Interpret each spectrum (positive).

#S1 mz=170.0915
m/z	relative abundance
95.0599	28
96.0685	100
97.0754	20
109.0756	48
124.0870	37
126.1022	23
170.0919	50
Putatively 3-methylhistidine (C7H11N3O2, [M+H]+): Cn1cncc1CC(N)C(=O)O The isomer 1-Methyl-L-histidine (Cn1cnc(CC(N)C(=O)O)c1) fits about as well. Retention 755 s. Collision energy 20.

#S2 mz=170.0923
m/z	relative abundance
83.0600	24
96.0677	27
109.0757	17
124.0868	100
C7H12N3O2+; most likely C7H11N3O2 as [M+H]+. No structure assigned. Class: Carboxylic acids and derivatives. (p = 1.00). Retention 659 s. Collision energy 20.
Candidates for C7H11N3O2 [M+H]+, with the chance of each: 1-Methyl-L-histidine, Cn1cnc(CC(N)C(=O)O)c1, p=0.40 | 3-methylhistidine, Cn1cncc1CC(N)C(=O)O, p=0.29 | not listed, p=0.31

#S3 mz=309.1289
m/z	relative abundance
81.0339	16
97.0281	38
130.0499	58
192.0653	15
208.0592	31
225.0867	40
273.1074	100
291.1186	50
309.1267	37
C11H21N2O8+; most likely C11H20N2O8 as [M+H]+. No structure assigned. (p = 0.96). Retention 683 s. Collision energy 20.
Candidates for C11H20N2O8 [M+H]+, with the chance of each: NC(=O)CCC(NCC(=O)C(O)C(O)C(O)CO)C(=O)O, p=0.45 | NC(=O)CCC(NC(C=O)C(O)C(O)C(O)CO)C(=O)O (in silico), p=0.03 | not listed, p=0.52

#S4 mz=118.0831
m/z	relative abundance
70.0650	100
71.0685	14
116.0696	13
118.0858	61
Composition C5H12NO2+; not identified further. (p = 0.91). Retention 1008 s. Collision energy 20.

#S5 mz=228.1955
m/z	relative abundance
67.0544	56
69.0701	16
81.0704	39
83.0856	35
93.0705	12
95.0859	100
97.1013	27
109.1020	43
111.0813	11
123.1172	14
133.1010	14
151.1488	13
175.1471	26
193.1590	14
Composition C13H26NO2+; not identified further. (p = 1.00). Retention 1661 s. Collision energy 20.

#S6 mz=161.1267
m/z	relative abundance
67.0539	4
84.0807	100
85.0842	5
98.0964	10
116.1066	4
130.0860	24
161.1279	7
[M+H]+ of N-Methyllysine (C7H16N2O2); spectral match. CNCCCCC(N)C(=O)O Stereochemistry is not determined. Retention 921 s. Collision energy 20.

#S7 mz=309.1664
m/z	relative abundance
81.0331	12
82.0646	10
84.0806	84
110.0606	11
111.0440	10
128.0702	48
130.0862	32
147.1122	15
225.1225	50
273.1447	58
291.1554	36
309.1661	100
Neutral formula C12H24N2O7 ([M+H]+); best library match fructosyl-lysine, SMILES NC(CCCCNCC(=O)C(O)C(O)C(O)CO)C(=O)O. Regioisomers cannot be ruled out by MS2. Retention 941 s. Collision energy 20.

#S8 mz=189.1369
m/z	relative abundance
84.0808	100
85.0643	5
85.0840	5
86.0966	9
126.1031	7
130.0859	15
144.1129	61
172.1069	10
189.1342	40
Composition C7H17N4O2+; not identified further. Class: Carboxylic acids and derivatives. (p = 1.00). Retention 997 s. Collision energy 20.

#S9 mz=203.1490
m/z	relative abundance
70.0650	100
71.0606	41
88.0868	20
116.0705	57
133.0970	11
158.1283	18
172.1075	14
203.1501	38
C8H18N4O2, seen as [M+H]+. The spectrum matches Symmetric dimethylarginine, OC(=O)C(N)CCCNC(=NC)NC (MSI level 2). Could also be N,N-dimethylarginine (CN(C)C(=N)NCCCC(N)C(=O)O). Retention 865 s. Collision energy 20.

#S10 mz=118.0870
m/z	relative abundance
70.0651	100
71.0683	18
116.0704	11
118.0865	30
Composition C5H12NO2+; not identified further. (p = 0.96). Retention 1002 s. Collision energy 20.

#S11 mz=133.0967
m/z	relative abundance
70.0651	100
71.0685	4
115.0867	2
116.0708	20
Composition C5H13N2O2+; not identified further. Class: Carboxylic acids and derivatives. (p = 1.00). Retention 993 s. Collision energy 20.

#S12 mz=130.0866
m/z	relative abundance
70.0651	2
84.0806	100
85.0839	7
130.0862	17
C6H12NO2+; most likely C6H11NO2 as [M+H]+. No structure assigned. (p = 0.97). Retention 969 s. Collision energy 20.

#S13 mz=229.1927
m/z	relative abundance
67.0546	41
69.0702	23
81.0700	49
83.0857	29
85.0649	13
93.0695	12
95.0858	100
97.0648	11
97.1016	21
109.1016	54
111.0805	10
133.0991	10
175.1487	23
Composition C17H25+; not identified further. (p = 0.98). Retention 1657 s. Collision energy 20.

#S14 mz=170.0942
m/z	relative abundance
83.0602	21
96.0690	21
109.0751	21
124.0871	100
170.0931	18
C7H12N3O2+; most likely C7H11N3O2 as [M+H]+. No structure assigned. (p = 1.00). Retention 676 s. Collision energy 20.
Candidates for C7H11N3O2 [M+H]+, with the chance of each: 1-Methyl-L-histidine, Cn1cnc(CC(N)C(=O)O)c1, p=0.40 | 3-methylhistidine, Cn1cncc1CC(N)C(=O)O, p=0.29 | not listed, p=0.31

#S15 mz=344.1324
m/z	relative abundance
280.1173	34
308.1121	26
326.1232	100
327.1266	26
C15H22NO8+; most likely C15H21NO8 as [M+H]+. No structure assigned. (p = 0.94). Retention 691 s. Collision energy 20.
Candidates for C15H21NO8 [M+H]+, with the chance of each: N-Fructosyl tyrosine, O=C(O)C(Cc1ccc(O)cc1)NCC1(O)OC(CO)C(O)C1O, p=0.09 | N-(1-deoxy-fructopyranos-1-yl)-tyrosine betaine, O=C(O)C(Cc1ccc(O)cc1)NCC1(O)OCC(O)C(O)C1O, p=0.08 | not listed, p=0.83

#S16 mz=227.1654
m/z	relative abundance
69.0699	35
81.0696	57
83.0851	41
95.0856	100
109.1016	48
Composition C13H23O3+; not identified further. (p = 0.93). Retention 1944 s. Collision energy 20.

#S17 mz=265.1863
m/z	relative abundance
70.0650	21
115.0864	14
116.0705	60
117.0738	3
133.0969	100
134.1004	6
Composition C10H25N4O4+; not identified further. (p = 1.00). Retention 994 s. Collision energy 20.

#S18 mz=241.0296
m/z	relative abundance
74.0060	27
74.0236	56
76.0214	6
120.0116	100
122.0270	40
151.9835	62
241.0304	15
[M+H]+ of Cystine (C6H12N2O4S2); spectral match. NC(CSSCC(N)C(=O)O)C(=O)O. Retention 721 s. Collision energy 20.

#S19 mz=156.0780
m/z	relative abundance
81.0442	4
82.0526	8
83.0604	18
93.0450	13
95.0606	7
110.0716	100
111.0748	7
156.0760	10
[M+H]+ of histidine (C6H9N3O2); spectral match. NC(Cc1cnc[nH]1)C(=O)O. Retention 792 s. Collision energy 20.

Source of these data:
Sample origin: Homo sapiens
Mass spectrometer: Bruker Impact II QqTOF
This injection: material: serum; clinical group: compensated NAFLD-related cirrhosis; method: HILIC; SeQuant ZIC-pHILIC Column; Bruker Impact II QqTOF; chromatography: HILIC; SeQuant ZIC-pHILIC Column
Project: Cirrhosis-related metabolomics study
